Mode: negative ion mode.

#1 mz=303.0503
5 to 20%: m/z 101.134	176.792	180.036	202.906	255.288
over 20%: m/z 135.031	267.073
The ion is C10H12ClN4O5-. Retention 4.9 min. CE 35.
Structure candidates for C10H12N4O5 [M+Cl]-, most likely first: Allopurinol riboside, OCC1OC(n2ncc3c(O)ncnc32)C(O)C1O, p=30%; Inosine, O=c1nc[nH]c2c1ncn2C1OC(CO)C(O)C1O, p=14%; O=c1ncn(C2OC(CO)C(O)C2O)c2nc[nH]c12, p=8%; O=c1[nH]cnc2ncn(C3OC(CO)C(O)C3O)c12, p=7%; something else, p=41%
Peaks: 135.031 C5H3N4O- loss of C5H9ClO4; 267.073 C10H11N4O5- loss of HCl

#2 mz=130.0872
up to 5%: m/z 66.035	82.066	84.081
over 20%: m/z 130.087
The ion is C6H12NO2-. Likely class: Carboxylic acids and derivatives. Retention 4.7 min. CE 35.
Peaks: 66.035 C4H4N- loss of C2H8O2; 82.066 C5H8N- loss of CH4O2; 84.081 C5H10N- loss of CH2O2; 130.087 C6H12NO2- precursor

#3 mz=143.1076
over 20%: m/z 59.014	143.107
C8H15O2-; most likely C8H16O2 as [M-H]-. No structure assigned. Retention 4.6 min. CE 35.
Structure candidates for C8H16O2 [M-H]-, most likely first: Hexyl acetate, CCCCCCOC(C)=O, p=25%; something else, p=75%
Peaks: 59.014 C2H3O2- loss of C6H12; 143.107 C8H15O2- precursor

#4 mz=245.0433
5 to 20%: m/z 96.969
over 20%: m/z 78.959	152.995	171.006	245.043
The ion is C6H14O8P-. Retention 5.6 min. CE 35.
Peaks: 78.959 O3P- loss of C6H14O5; 96.969 H2O4P- loss of C6H12O4; 152.995 C3H6O5P- loss of C3H8O3; 171.006 C3H8O6P- loss of C3H6O2; 245.043 C6H14O8P- precursor

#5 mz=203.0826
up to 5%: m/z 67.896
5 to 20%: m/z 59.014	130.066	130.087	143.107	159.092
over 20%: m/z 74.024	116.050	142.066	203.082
Tryptophan, C11H12N2O2, [M-H]-, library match (level 2). SMILES NC(Cc1c[nH]c2ccccc12)C(=O)O. (Indoles and derivatives). Retention 4.6 min. CE 35.
Peaks: 74.024 C2H4NO2- glycinate; 116.050 C8H6N- loss of C3H5NO2; 130.066 C9H8N- loss of C2H3NO2; 142.066 C10H8N- loss of CH3NO2; 159.092 C10H11N2- loss of CO2; 203.082 C11H11N2O2- precursor

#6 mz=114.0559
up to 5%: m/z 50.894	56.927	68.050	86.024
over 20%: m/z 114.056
The ion is C5H8NO2-. Retention 5.6 min. CE 35.
Peaks: 68.050 C4H6N- loss of CH2O2; 86.024 C3H4NO2- loss of C2H4; 114.056 C5H8NO2- precursor

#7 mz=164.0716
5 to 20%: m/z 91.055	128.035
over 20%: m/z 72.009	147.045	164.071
C9H11NO2, seen as [M-H]-; assigned to Phenylalanine, NC(Cc1ccccc1)C(=O)O. Likely class: Carboxylic acids and derivatives. Retention 4.6 min. CE 35.
Structure candidates for C9H11NO2 [M-H]-, most likely first: Phenylalanine, NC(Cc1ccccc1)C(=O)O, p=97%; something else, p=3%
Peaks: 72.009 C2H2NO2- loss of C7H8; 91.055 C7H7- loss of C2H3NO2; 147.045 C9H7O2- loss of NH3; 164.071 C9H10NO2- precursor

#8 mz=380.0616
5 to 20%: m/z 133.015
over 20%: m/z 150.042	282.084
Level 4: C10H16N5O9P | [M-H]-. Retention 4.9 min. CE 35.
Peaks: 150.042 C5H4N5O-; 282.084 C10H12N5O5- loss of H3PO4

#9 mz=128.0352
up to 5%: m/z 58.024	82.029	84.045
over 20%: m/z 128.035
The ion is C5H6NO3-. Retention 4.5 min. CE 35.
Peaks: 82.029 C4H4NO- loss of CH2O2; 84.045 C4H6NO- loss of CO2; 128.035 C5H6NO3- precursor

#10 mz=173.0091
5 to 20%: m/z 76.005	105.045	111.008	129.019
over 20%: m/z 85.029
The ion is C6H5O6-. Likely class: Carboxylic acids and derivatives. Retention 5.3 min. CE 35.
Peaks: 85.029 C4H5O2- loss of C2O4; 111.008 C5H3O3- loss of CH2O3; 129.019 C5H5O4- loss of CO2

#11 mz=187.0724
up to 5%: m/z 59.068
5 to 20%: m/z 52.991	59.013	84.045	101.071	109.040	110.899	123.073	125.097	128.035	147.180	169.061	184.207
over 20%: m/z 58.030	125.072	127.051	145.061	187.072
[M-H]-, C7H12N2O4, CC(=O)NC(CCC(N)=O)C(=O)O, Aceglutamide [level 2]. Belongs to Organic acids and derivatives > Carboxylic acids and derivatives. Retention 5.0 min. CE 35.
Peaks: 58.030 C2H4NO- loss of C5H7NO3; 84.045 C4H6NO- loss of C3H5NO3; 101.071 C4H9N2O- loss of C3H2O3; 109.040 C5H5N2O- loss of C2H6O3; 125.072 C6H9N2O- loss of CH2O3; 127.051 C5H7N2O2- loss of C2H4O2; 128.035 C5H6NO3- loss of C2H5NO; 145.061 C5H9N2O3- loss of C2H2O; 169.061 C7H9N2O3- loss of H2O; 187.072 C7H11N2O4- precursor

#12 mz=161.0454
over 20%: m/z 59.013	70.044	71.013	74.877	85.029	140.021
The ion is C6H9O5-. Retention 5.6 min. CE 35.
Peaks: 59.013 C2H3O2- loss of C4H6O3; 71.013 C3H3O2- loss of C3H6O3; 85.029 C4H5O2- loss of C2H4O3

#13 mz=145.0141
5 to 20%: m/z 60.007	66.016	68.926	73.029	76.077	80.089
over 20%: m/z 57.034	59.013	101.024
The ion is C5H5O5-. Retention 5.3 min. CE 35.
Peaks: 57.034 C3H5O- loss of C2O4; 59.013 C2H3O2- loss of C3H2O3; 73.029 C3H5O2- loss of C2O3; 101.024 C4H5O3- loss of CO2

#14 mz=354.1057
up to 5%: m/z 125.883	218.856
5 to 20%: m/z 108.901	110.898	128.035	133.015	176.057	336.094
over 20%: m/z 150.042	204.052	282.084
C13H16N5O7-; most likely C13H17N5O7 as [M-H]-. No structure assigned. Likely class: Purine nucleosides. Retention 4.5 min. CE 35.
Structure candidates for C13H17N5O7 [M-H]-, most likely first: CC1(O)Nc2nc3c(ncn3C3OC(CO)C(O)C3O)c(=O)n2C1O, p=12%; CC(=O)C(O)Nc1nc2c(ncn2C2OC(CO)C(O)C2O)c(=O)[nH]1 (in silico), p=6%; CC1(O)C(O)Nc2nc3c(ncn3C3OC(CO)C(O)C3O)c(=O)n21, p=3%; something else, p=79%
Peaks: 128.035 C5H6NO3-; 150.042 C5H4N5O-; 176.057 C7H6N5O- loss of C6H10O6; 204.052 C8H6N5O2- loss of C5H10O5; 282.084 C10H12N5O5- loss of C3H4O2; 336.094 C13H14N5O6- loss of H2O

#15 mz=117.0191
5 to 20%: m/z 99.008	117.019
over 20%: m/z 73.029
The ion is C4H5O4-. Retention 5.6 min. CE 35.
Peaks: 73.029 C3H5O2- loss of CO2; 99.008 C4H3O3- loss of H2O; 117.019 C4H5O4- precursor

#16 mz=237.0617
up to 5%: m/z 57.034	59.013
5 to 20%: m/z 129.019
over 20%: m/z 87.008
The ion is C8H13O8-. Retention 5.5 min. CE 35.
Peaks: 57.034 C3H5O- loss of C5H8O7; 59.013 C2H3O2- loss of C6H10O6; 87.008 C3H3O3- loss of C5H10O5; 129.019 C5H5O4- loss of C3H8O4

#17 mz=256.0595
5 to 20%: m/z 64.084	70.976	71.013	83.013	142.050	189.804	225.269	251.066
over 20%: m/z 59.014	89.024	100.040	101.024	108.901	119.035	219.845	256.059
C8H15ClNO6-; most likely C8H15NO6 as [M+Cl]-. No structure assigned. Likely class: Organooxygen compounds. Retention 4.8 min. CE 35.
Structure candidates for C8H15NO6 [M+Cl]-, most likely first: N-acetylglucosamine, CC(=O)NC1C(O)OC(CO)C(O)C1O, p=30%; N-Acetyl-D-Mannosamine, CC(=O)NC(C=O)C(O)C(O)C(O)CO, p=9%; something else, p=61%
Peaks: 59.014 C2H3O2- loss of C6H12ClNO4; 71.013 C3H3O2- loss of C5H12ClNO4; 83.013 C4H3O2- loss of C4H12ClNO4; 89.024 C3H5O3- loss of C5H10ClNO3; 100.040 C4H6NO2- loss of C4H9ClO4; 101.024 C4H5O3- loss of C4H10ClNO3; 119.035 C4H7O4- loss of C4H8ClNO2; 142.050 C6H8NO3- loss of C2H7ClO3; 256.059 C8H15ClNO6- precursor

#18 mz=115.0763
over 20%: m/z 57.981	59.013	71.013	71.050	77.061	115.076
The ion is C6H11O2-. Retention 5.2 min. CE 35.
Peaks: 59.013 C2H3O2- loss of C4H8; 71.013 C3H3O2- loss of C3H8; 71.050 C4H7O- loss of C2H4O; 77.061 C3H9O2- loss of C3H2; 115.076 C6H11O2- precursor

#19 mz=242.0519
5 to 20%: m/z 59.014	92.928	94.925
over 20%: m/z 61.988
The ion is C6H12NO9-. Retention 5.5 min. CE 35.
Peaks: 59.014 C2H3O2- loss of C4H9NO7

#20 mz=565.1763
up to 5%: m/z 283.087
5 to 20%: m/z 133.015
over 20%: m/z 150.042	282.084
The ion is C20H25N10O10-. Retention 5.0 min. CE 35.
Peaks: 150.042 C5H4N5O-

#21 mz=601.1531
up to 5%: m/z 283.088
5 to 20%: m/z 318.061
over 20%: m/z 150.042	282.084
The ion is C20H26ClN10O10-. Another ion of the same compound would help confirm this. Retention 4.8 min. CE 35.
Peaks: 150.042 C5H4N5O-

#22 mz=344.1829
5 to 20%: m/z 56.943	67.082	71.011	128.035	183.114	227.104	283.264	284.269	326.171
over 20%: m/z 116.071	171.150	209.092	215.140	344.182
C15H26N3O6-; most likely C15H27N3O6 as [M-H]-. No structure assigned. Retention 5.5 min. CE 35.
Peaks: 116.071 C5H10NO2-; 128.035 C5H6NO3-; 171.150 C9H19N2O- loss of C6H7NO5; 183.114 C9H15N2O2- loss of C6H11NO4; 209.092 C10H13N2O3- loss of C5H13NO3; 215.140 C10H19N2O3- loss of C5H7NO3; 227.104 C10H15N2O4- loss of C5H11NO2; 326.171 C15H24N3O5- loss of H2O; 344.182 C15H26N3O6- precursor

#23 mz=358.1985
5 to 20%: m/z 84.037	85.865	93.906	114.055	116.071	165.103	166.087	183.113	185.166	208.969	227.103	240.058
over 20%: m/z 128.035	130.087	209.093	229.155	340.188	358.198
C16H28N3O6-; most likely C16H29N3O6 as [M-H]-. No structure assigned. Likely class: Carboxylic acids and derivatives. Retention 5.4 min. CE 35.
Structure candidates for C16H29N3O6 [M-H]-, most likely first: Glu-Val-Ile, CCC(C)C(NC(=O)C(NC(=O)C(N)CCC(=O)O)C(C)C)C(=O)O, p=10%; Glu-Val-Leu, CC(C)CC(NC(=O)C(NC(=O)C(N)CCC(=O)O)C(C)C)C(=O)O, p=10%; something else, p=80%
Peaks: 116.071 C5H10NO2-; 128.035 C5H6NO3-; 130.087 C6H12NO2-; 165.103 C9H13N2O- loss of C7H15NO5; 166.087 C9H12NO2- loss of C7H16N2O4; 183.113 C9H15N2O2- loss of C7H13NO4; 185.166 C10H21N2O- loss of C6H7NO5; 209.093 C10H13N2O3- loss of C6H15NO3; 227.103 C10H15N2O4- loss of C6H13NO2; 229.155 C11H21N2O3- loss of C5H7NO3; 358.198 C16H28N3O6- precursor

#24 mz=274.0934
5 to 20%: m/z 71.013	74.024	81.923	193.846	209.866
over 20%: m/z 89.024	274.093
C11H16NO7-; most likely C11H17NO7 as [M-H]-. No structure assigned. Retention 4.9 min. CE 35.
Structure candidates for C11H17NO7 [M-H]-, most likely first: CC(O)=NC1C2OCC(O2)C(O)C1OC(C)C(=O)O, p=36%; CC(=O)NC1C2COC(O2)C(O)C1OC(C)C(=O)O, p=6%; something else, p=58%
Peaks: 71.013 C3H3O2-; 74.024 C2H4NO2-; 89.024 C3H5O3- loss of C8H11NO4; 274.093 C11H16NO7- precursor

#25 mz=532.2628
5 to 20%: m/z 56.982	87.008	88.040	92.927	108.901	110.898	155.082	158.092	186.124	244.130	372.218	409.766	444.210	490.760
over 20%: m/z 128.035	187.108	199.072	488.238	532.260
C22H38N5O10-; most likely C22H39N5O10 as [M-H]-. No structure assigned. Retention 5.8 min. CE 35.
Peaks: 87.008 C3H3O3-; 88.040 C3H6NO2-; 128.035 C5H6NO3-; 155.082 C7H11N2O2-; 158.092 C6H12N3O2-; 186.124 C8H16N3O2-; 187.108 C8H15N2O3-; 199.072 C8H11N2O4-; 244.130 C10H18N3O4-; 444.210 C20H32N2O9-•; 532.260 C22H38N5O10- precursor

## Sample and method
Organism or sample type: Vibrio cholerae
Instrument: Thermo Fusion Orbitrap
Method: hilic neg
Strain: N16961 background
Material: bacterial cells
Run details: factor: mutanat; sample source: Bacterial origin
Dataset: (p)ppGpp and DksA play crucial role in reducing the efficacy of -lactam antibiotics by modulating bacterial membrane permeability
